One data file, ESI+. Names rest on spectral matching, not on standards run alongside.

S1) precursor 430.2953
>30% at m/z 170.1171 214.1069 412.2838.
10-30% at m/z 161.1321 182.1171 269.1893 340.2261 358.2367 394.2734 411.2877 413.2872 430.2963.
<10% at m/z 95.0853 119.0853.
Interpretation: C26H39NO4, [M+H]+: CCC(C)c1c(O)c(C(=O)C2C3C(C)CC(C)CC3C=CC2C2(C)OC2C)c(O)n1C or an isomer (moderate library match). Retention 306 s.
Assigned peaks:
  430.2963 = precursor
  412.2838 = C26H38NO3+ (loss of H2O)
  394.2734 = C26H36NO2+ (loss of 2 H2O)
  358.2367 = C22H32NO3+ (loss of C4H8O)
  340.2261 = C22H30NO2+ (loss of C4H10O2)
  214.1069 = C10H16NO4+
  182.1171 = C10H16NO2+
  170.1171 = C9H16NO2+
  161.1321 = C12H17+
  119.0853 = C9H11+
  95.0853 = C7H11+

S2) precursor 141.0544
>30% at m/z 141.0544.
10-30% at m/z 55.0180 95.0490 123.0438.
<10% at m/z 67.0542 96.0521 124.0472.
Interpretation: Ion formula C7H9O3+; adduct and structure open. Confidence 1.00. Retention 306 s.
Assigned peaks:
  141.0544 = precursor
  123.0438 = C7H7O2+ (loss of H2O)
  95.0490 = C6H7O+ (loss of CH2O2)
  67.0542 = C5H7+ (loss of C2H2O3)
  55.0180 = C3H3O+ (loss of C4H6O2)

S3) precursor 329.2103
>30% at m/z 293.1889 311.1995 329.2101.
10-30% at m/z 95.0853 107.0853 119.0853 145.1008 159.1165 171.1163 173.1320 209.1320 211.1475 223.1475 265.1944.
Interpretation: Ion formula C21H29O3+; adduct and structure open. Confidence 1.00. Retention 307 s.
Assigned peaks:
  329.2101 = precursor
  311.1995 = C21H27O2+ (loss of H2O)
  293.1889 = C21H25O+ (loss of 2 H2O)
  265.1944 = C20H25+ (loss of CH2O2 + H2O)
  223.1475 = C17H19+
  211.1475 = C16H19+
  209.1320 = C16H17+
  173.1320 = C13H17+
  171.1163 = C13H15+
  159.1165 = C12H15+
  145.1008 = C11H13+
  119.0853 = C9H11+
  107.0853 = C8H11+
  95.0853 = C7H11+

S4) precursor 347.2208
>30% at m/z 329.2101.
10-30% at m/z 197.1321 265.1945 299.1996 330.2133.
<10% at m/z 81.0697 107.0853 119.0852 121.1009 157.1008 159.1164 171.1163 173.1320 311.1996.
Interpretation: Ion C21H31O4+, likely [M+H]+ of C21H30O4; structure open. Confidence 0.94. Retention 308 s.
Assigned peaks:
  329.2101 = C21H29O3+ (loss of H2O)
  311.1996 = C21H27O2+ (loss of 2 H2O)
  299.1996 = C20H27O2+ (loss of CH4O2)
  265.1945 = C20H25+ (loss of CH6O4)
  197.1321 = C15H17+
  173.1320 = C13H17+
  171.1163 = C13H15+
  159.1164 = C12H15+
  157.1008 = C12H13+
  119.0852 = C9H11+
  107.0853 = C8H11+
  81.0697 = C6H9+

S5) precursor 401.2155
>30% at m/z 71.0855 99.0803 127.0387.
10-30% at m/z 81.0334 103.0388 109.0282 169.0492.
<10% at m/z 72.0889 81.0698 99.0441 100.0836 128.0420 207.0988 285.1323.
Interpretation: Best ion formula, uncertain: C20H33O8+. Confidence 0.50. Retention 308 s.
Assigned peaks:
  285.1323 = C14H21O6+
  169.0492 = C8H9O4+
  127.0387 = C6H7O3+
  109.0282 = C6H5O2+
  103.0388 = C4H7O3+
  99.0803 = C6H11O+
  81.0334 = C5H5O+
  71.0855 = C5H11+

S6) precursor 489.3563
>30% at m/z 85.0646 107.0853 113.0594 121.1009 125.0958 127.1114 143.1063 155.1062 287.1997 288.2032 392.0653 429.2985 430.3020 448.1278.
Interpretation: Ion formula C30H49O5+; adduct and structure open. Confidence 0.99. Retention 309 s.
Assigned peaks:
  429.2985 = C27H41O4+ (loss of C3H8O)
  287.1997 = C19H27O2+
  155.1062 = C9H15O2+
  143.1063 = C8H15O2+
  127.1114 = C8H15O+
  125.0958 = C8H13O+
  113.0594 = C6H9O2+
  107.0853 = C8H11+
  85.0646 = C5H9O+

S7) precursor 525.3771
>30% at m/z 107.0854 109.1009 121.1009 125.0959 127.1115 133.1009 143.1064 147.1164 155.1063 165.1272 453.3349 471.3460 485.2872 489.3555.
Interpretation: Ion C30H53O7+, likely [M+H]+ of C30H52O7; structure open. Confidence 0.95. Retention 309 s.
Assigned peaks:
  489.3555 = C30H49O5+ (loss of 2 H2O)
  471.3460 = C30H47O4+ (loss of 3 H2O)
  453.3349 = C30H45O3+ (loss of H8O4)
  165.1272 = C11H17O+
  155.1063 = C9H15O2+
  147.1164 = C11H15+
  143.1064 = C8H15O2+
  133.1009 = C10H13+
  127.1115 = C8H15O+
  125.0959 = C8H13O+
  109.1009 = C8H13+
  107.0854 = C8H11+
Structure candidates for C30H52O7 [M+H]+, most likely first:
  Pseudodehydrothyrsiferol, C=C(CCC(O)C1(C)CCC(C(C)(C)O)O1)C1CCC2OC(C3(C)CCC(C(C)(C)O)O3)CCC2(C)O1 0.08
  CC(CO)C1CCC(C)(C2CCC(C)(C3CCC(C4(C)CCC(C5(C)CCC(C(C)(C)O)O5)O4)O3)O2)O1 0.03
  something else 0.89

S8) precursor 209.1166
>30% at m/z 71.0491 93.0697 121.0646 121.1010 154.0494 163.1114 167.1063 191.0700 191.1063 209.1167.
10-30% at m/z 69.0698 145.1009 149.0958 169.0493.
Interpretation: Ion formula C12H17O3+; adduct and structure open. Confidence 1.00. Retention 310 s.
Assigned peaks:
  209.1167 = precursor
  191.1063 = C12H15O2+ (loss of H2O)
  167.1063 = C10H15O2+ (loss of C2H2O)
  163.1114 = C11H15O+ (loss of CH2O2)
  149.0958 = C10H13O+ (loss of C2H4O2)
  145.1009 = C11H13+ (loss of CH2O2 + H2O)
  121.0646 = C8H9O+ (loss of C4H8O2)
  93.0697 = C7H9+
  71.0491 = C4H7O+
  69.0698 = C5H9+

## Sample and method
Source: Alternaria
Mass spectrometer: Q Exactive
Time: 3 weeks
Extract: ethyl acetate
Material: fungal culture extract
Method: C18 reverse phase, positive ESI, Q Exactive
Project: Chemical and Genetic Fungal Diversity
Repository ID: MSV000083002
